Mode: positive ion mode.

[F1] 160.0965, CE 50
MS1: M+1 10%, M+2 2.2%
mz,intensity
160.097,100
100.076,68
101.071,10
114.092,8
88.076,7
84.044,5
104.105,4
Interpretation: Likely formula C7H13NO3 ([M+H]+, ion C7H14NO3+). Retention 498 s.
Peaks: m/z 160.097 precursor; m/z 114.092 C6H12NO+ loss of CH2O2; m/z 100.076 C5H10NO+ loss of C2H4O2; m/z 88.076 C4H10NO+ loss of C3H4O2; m/z 84.044 C4H6NO+ loss of C3H8O2
Possible structures for C7H13NO3 [M+H]+ (probability): 12% 3-morpholin-4-ylpropanoic acid, O=C(O)CCN1CCOCC1; 88% not listed

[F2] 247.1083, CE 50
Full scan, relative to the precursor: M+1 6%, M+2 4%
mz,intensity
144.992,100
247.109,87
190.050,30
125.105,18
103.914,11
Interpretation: Likely formula C8H20N2O3S ([M+Na]+, ion C8H20N2NaO3S+). Likely class: Organic sulfonic acids and derivatives. Retention 508 s.
Peaks: m/z 247.109 precursor; m/z 190.050 C5H13NNaO3S+ loss of C3H7N; m/z 144.992 C3H6NaO3S+ loss of C5H14N2; m/z 125.105 C5H14N2Na+ loss of C3H6O3S
Possible structures for C8H20N2O3S [M+Na]+ (probability): 24% 3-[3-aminopropyl(dimethyl)azaniumyl]propane-1-sulfonate, C[N+](C)(CCCN)CCCS(=O)(=O)[O-]; 76% not listed

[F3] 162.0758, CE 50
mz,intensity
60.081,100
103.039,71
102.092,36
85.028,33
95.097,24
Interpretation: Ion formula C6H12NO4+; adduct and structure open. Retention 503 s.
Peaks: m/z 103.039 C4H7O3+ loss of C2H5NO; m/z 85.028 C4H5O2+ loss of C2H7NO2; m/z 60.081 C3H10N+ loss of C3H2O4
Possible structures for C6H11NO4 [M+H]+ (probability): 5% 3-aminoadipic acid, NC(CCC(=O)O)CC(=O)O; 4% Aminoadipate, NC(CCCC(=O)O)C(=O)O; 4% 6-amino-4-hydroxy-6-oxohexanoic acid, NC(=O)CC(O)CCC(=O)O; 87% not listed

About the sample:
Organism: Homo sapiens (uninfected)
Instrument: Thermo Orbitrap Exploris 240
Time: 8 h
Material: red blood cells
Health: uninfected
Dose: 41 µM
Sample: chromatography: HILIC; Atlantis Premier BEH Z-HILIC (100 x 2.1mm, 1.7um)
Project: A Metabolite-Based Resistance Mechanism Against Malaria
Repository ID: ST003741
